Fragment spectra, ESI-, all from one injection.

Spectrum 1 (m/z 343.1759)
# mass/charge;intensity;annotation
57.035;23;C3H5O-
59.014;100;C2H3O2-
87.045;24;C4H7O2-
What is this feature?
Ion formula C17H27O7-; adduct and structure open. Confidence 0.99. Observed at 700 s. Energy setting: 30.

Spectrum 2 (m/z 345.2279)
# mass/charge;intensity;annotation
59.014;100;C2H3O2-
87.009;35;C3H3O3-
95.050;15;C6H7O-
107.976;16;
113.061;16;C6H9O2-
Annotation?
Ion formula C18H33O6-; adduct and structure open. Confidence 0.94. Observed at 700 s. Energy setting: 30.

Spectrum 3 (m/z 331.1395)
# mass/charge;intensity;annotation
59.014;100;C2H3O2-
61.032;9;
71.007;9;
87.009;14;C3H3O3-
108.992;9;
113.061;11;C6H9O2-
128.967;10;
271.119;25;C13H19O6- loss of C2H4O2
290.998;10;
Best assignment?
Ion formula C15H23O8-; adduct and structure open. Confidence 0.99. Observed at 701 s. Energy setting: 30.

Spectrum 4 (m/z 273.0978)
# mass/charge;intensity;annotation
57.035;25;C3H5O-
59.014;100;C2H3O2-
87.009;61;C3H3O3-
115.040;21;C5H7O3-
125.097;22;C8H13O-
163.124;19;
213.077;96;C10H13O5- loss of C2H4O2
273.098;48;C12H17O7- (precursor)
What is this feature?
Ion formula C12H17O7-; adduct and structure open. Confidence 0.99. Observed at 701 s. Energy setting: 30.

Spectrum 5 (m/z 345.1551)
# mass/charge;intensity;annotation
59.014;100;C2H3O2-
87.009;31;C3H3O3-
148.807;16;
166.185;18;
198.993;14;
What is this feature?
Ion formula C16H25O8-; adduct and structure open. Confidence 0.91. Observed at 701 s. Energy setting: 30.

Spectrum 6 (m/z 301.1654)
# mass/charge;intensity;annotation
59.014;100;C2H3O2-
65.011;23;
87.009;52;C3H3O3-
127.899;24;
129.056;28;C6H9O3-
What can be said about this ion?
Ion formula C15H25O6-; adduct and structure open. Confidence 0.97. Observed at 701 s. Energy setting: 30.

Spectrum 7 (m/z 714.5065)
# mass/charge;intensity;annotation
253.217;33;C16H29O2-
265.217;100;C17H29O2-
269.249;33;C17H33O2-
281.248;34;C18H33O2-
714.505;14;C39H73NO8P- (precursor)
What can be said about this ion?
C39H73NO8P-; most likely C39H74NO8P as [M-H]-. No structure assigned. Likely class: Glycerophospholipids. Confidence 0.93. Observed at 701 s. Energy setting: 30.

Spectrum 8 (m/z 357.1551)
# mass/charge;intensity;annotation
59.014;100;C2H3O2-
87.009;50;C3H3O3-
143.072;35;
Which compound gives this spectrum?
Ion formula C17H25O8-; adduct and structure open. Confidence 0.96. Observed at 701 s. Energy setting: 30.

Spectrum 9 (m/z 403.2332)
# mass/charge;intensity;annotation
59.014;100;C2H3O2-
71.961;21;
97.066;27;C6H9O-
313.030;23;
Identity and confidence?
Ion formula C20H35O8-; adduct and structure open. Confidence 0.98. Observed at 701 s. Energy setting: 30.

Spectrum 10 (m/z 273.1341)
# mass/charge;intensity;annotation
59.014;64;C2H3O2-
87.009;46;C3H3O3-
125.096;17;
169.087;14;C9H13O3-
213.077;58;C10H13O5- loss of C3H8O
255.124;17;C13H19O5- loss of H2O
273.135;100;C13H21O6- (precursor)
What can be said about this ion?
Ion formula C13H21O6-; adduct and structure open. Confidence 1.00. Observed at 702 s. Energy setting: 30.

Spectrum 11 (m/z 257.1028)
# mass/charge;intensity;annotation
51.945;35;
57.035;54;C3H5O-
59.014;44;C2H3O2-
74.928;36;
87.009;100;C3H3O3-
97.066;42;C6H9O-
137.062;35;
153.093;44;C9H13O2-
213.114;47;C11H17O4- loss of CO2
257.105;98;C12H17O6- (precursor)
Which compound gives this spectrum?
Ion formula C12H17O6-; adduct and structure open. Confidence 0.99. Observed at 702 s. Energy setting: 30.

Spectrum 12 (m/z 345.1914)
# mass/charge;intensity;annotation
59.014;100;C2H3O2-
59.968;20;
87.009;41;C3H3O3-
111.944;17;
113.061;25;C6H9O2-
184.968;15;
237.929;17;
What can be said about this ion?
Ion formula C17H29O7-; adduct and structure open. Confidence 0.97. Observed at 703 s. Energy setting: 30.

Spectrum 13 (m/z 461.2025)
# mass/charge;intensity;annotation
59.014;100;C2H3O2-
87.009;23;C3H3O3-
87.045;22;C4H7O2-
113.061;28;C6H9O2-
213.967;23;
432.757;20;
Annotation?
Ion formula C21H33O11-; adduct and structure open. Confidence 0.92. Observed at 703 s. Energy setting: 30.

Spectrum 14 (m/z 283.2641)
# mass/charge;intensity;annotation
57.035;1;C3H5O-
59.014;1;C2H3O2-
83.050;1;C5H7O-
99.045;1;C5H7O2-
201.024;1;
239.166;1;
239.202;1;C15H27O2- loss of C3H8
283.264;100;C18H35O2- (precursor)
Annotation?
Ion formula C18H35O2-; adduct and structure open. Likely class: Fatty Acyls. Possibly formed in the source. Confidence 1.00. Observed at 704 s. Energy setting: 30.

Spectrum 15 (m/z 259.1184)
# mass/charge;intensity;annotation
57.035;24;C3H5O-
59.014;65;C2H3O2-
73.029;14;C3H5O2-
87.008;96;C3H3O3-
127.077;12;C7H11O2-
143.072;26;C7H11O3-
237.909;13;
259.119;100;C12H19O6- (precursor)
Which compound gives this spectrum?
Ion formula C12H19O6-; adduct and structure open. Confidence 1.00. Observed at 704 s. Energy setting: 30.

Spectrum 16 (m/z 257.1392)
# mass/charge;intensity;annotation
59.014;51;C2H3O2-
83.050;27;C5H7O-
87.009;38;C3H3O3-
101.880;31;
153.092;65;C9H13O2-
155.072;47;
197.083;34;
257.141;100;C13H21O5- (precursor)
Best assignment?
Ion formula C13H21O5-; adduct and structure open. Confidence 0.99. Observed at 704 s. Energy setting: 30.

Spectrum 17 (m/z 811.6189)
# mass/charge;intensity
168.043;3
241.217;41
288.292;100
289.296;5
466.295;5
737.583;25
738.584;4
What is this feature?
Not annotated. Observed at 704 s. Energy setting: 30.

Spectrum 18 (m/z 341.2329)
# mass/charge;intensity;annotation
59.014;73;C2H3O2-
87.008;41;C3H3O3-
112.985;29;
251.054;30;
324.021;27;
341.232;100;C19H33O5- (precursor)
What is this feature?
Ion formula C19H33O5-; adduct and structure open. Confidence 0.93. Observed at 704 s. Energy setting: 30.

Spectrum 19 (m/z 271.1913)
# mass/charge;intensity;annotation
59.014;76;C2H3O2-
87.009;77;C3H3O3-
123.860;31;
183.103;46;C10H15O3- loss of C5H12O
271.192;100;C15H27O4- (precursor)
What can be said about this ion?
Ion formula C15H27O4-; adduct and structure open. Confidence 0.91. Observed at 705 s. Energy setting: 30.

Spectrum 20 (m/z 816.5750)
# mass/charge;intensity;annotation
224.069;4;C7H15NO5P-
239.202;18;C15H27O2-
267.233;100;C17H31O2-
267.270;3;
268.236;3;
279.233;3;
295.264;45;C19H35O2-
492.313;5;
742.537;34;C41H77NO8P- loss of C3H6O2
743.540;3;
Identity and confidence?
Head-group and chain ions give phosphatidylcholine: PC 17:1_17:1, C42H80NO8P, [M+CH3COO]-. Observed at 705 s. Energy setting: 30.

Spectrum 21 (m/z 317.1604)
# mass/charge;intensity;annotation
57.035;16;C3H5O-
59.014;100;C2H3O2-
87.009;29;C3H3O3-
88.009;13;
99.045;58;C5H7O2-
113.061;17;C6H9O2-
143.071;21;C7H11O3-
259.730;13;
312.716;15;
317.159;29;C15H25O7- (precursor)
Which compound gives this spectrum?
Ion formula C15H25O7-; adduct and structure open. Confidence 0.92. Observed at 705 s. Energy setting: 30.

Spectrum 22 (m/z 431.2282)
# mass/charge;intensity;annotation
59.014;100;C2H3O2-
73.888;22;
87.009;43;C3H3O3-
113.060;30;C6H9O2-
143.072;37;C7H11O3-
Best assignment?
Ion formula C21H35O9-; adduct and structure open. Confidence 0.95. Observed at 706 s. Energy setting: 30.

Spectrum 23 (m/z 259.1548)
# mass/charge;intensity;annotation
57.035;16;C3H5O-
59.014;51;C2H3O2-
87.009;100;C3H3O3-
99.045;14;C5H7O2-
143.072;16;C7H11O3-
199.098;12;C10H15O4- loss of C3H8O
259.157;38;C13H23O5- (precursor)
Which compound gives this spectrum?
Ion formula C13H23O5-; adduct and structure open. Confidence 1.00. Observed at 706 s. Energy setting: 30.

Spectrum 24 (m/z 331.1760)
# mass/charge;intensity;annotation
57.035;8;C3H5O-
59.014;100;C2H3O2-
87.008;11;C3H3O3-
271.118;15;C13H19O6- loss of C3H8O
331.176;18;C16H27O7- (precursor)
Identity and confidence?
Ion formula C16H27O7-; adduct and structure open. Confidence 0.98. Observed at 706 s. Energy setting: 30.

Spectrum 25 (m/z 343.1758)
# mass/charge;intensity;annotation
53.955;30;
59.014;100;C2H3O2-
66.043;27;
87.009;33;C3H3O3-
338.949;23;
Identity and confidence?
Ion formula C17H27O7-; adduct and structure open. Confidence 0.95. Observed at 706 s. Energy setting: 30.

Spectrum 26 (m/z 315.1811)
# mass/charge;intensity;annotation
59.014;100;C2H3O2-
87.009;19;C3H3O3-
102.889;11;
129.034;12;C9H5O-
134.833;12;
315.183;24;C16H27O6- (precursor)
Best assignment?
Ion formula C16H27O6-; adduct and structure open. Confidence 0.90. Observed at 706 s. Energy setting: 30.

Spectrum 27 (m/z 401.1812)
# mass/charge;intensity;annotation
57.035;24;C3H5O-
59.014;100;C2H3O2-
89.024;23;C3H5O3-
261.867;22;
323.331;22;
What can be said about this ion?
Ion formula C19H29O9-; adduct and structure open. Confidence 0.96. Observed at 706 s. Energy setting: 30.

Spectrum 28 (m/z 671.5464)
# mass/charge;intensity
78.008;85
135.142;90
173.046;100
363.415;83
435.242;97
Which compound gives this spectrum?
No confident match or formula. Observed at 706 s. Energy setting: 30.

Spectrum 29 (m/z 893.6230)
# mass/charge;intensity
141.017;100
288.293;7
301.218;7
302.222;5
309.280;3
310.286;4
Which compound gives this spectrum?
Unknown. Observed at 706 s. Energy setting: 30.

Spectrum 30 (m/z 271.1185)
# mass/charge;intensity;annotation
59.014;46;C2H3O2-
62.056;17;
87.009;21;C3H3O3-
97.066;18;C6H9O-
183.102;23;C10H15O3- loss of C3H4O3
227.130;22;
271.119;100;C13H19O6- (precursor)
What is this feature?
Ion formula C13H19O6-; adduct and structure open. Confidence 0.99. Observed at 707 s. Energy setting: 30.

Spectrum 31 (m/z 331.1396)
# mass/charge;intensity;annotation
59.014;100;C2H3O2-
87.009;14;C3H3O3-
111.007;8;
271.120;21;C13H19O6- loss of C2H4O2
Annotation?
Ion formula C15H23O8-; adduct and structure open. Confidence 0.99. Observed at 707 s. Energy setting: 30.

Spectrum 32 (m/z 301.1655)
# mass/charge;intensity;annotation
59.014;100;C2H3O2-
69.976;16;
129.056;24;C6H9O3-
290.931;19;
301.167;32;C15H25O6- (precursor)
Identity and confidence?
Ion formula C15H25O6-; adduct and structure open. Confidence 0.90. Observed at 707 s. Energy setting: 30.

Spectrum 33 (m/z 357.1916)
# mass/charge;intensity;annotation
59.014;100;C2H3O2-
62.053;25;
87.009;58;C3H3O3-
97.066;26;C6H9O-
128.832;24;
323.321;32;
357.192;57;C18H29O7- (precursor)
Annotation?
Ion formula C18H29O7-; adduct and structure open. Confidence 0.98. Observed at 707 s. Energy setting: 30.

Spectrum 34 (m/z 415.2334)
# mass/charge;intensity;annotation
59.014;100;C2H3O2-
87.009;26;C3H3O3-
143.072;26;C7H11O3-
Which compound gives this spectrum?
Ion formula C21H35O8-; adduct and structure open. Confidence 0.98. Observed at 707 s. Energy setting: 30.

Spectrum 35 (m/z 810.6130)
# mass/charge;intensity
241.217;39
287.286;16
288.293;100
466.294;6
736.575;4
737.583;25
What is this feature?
No confident match or formula. Observed at 707 s. Energy setting: 30.

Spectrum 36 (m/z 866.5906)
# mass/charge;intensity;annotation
168.044;6;C4H11NO4P-
224.069;5;C7H15NO5P-
257.228;19;C19H29-
283.264;59;C18H35O2-
301.217;100;C20H29O2-
302.222;6;
394.349;4;
508.344;13;
792.558;22;
793.557;4;
Identity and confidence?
Lipid: PC 18:0_20:5 (C46H82NO8P, [M+CH3COO]-). Observed at 707 s. Energy setting: 30.

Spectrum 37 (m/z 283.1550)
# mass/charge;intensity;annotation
83.050;100;C5H7O-
99.045;62;C5H7O2-
101.036;37;
239.166;49;
283.157;61;C15H23O5- (precursor)
Annotation?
Ion formula C15H23O5-; adduct and structure open. Confidence 0.91. Observed at 707 s. Energy setting: 30.

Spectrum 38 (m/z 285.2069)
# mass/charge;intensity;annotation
52.920;26;
59.014;100;C2H3O2-
66.880;26;
87.009;50;C3H3O3-
97.066;29;C6H9O-
102.874;24;
267.200;27;
285.207;92;C16H29O4- (precursor)
Which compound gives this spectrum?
Ion formula C16H29O4-; adduct and structure open. Confidence 1.00. Observed at 708 s. Energy setting: 30.

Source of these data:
Source: Caenorhabditis elegans
Acquired on: Thermo Orbitrap ID-X Tribrid
Sample: method: negative mode lipidomics, C18; time: day 1 adult; material: whole worms (day 1 adults); medium: NGM plates with OP50, 51 mM NaCl; genotype: osm-8(dr170) mutant; sample source: C.Elegans tissue
Dataset: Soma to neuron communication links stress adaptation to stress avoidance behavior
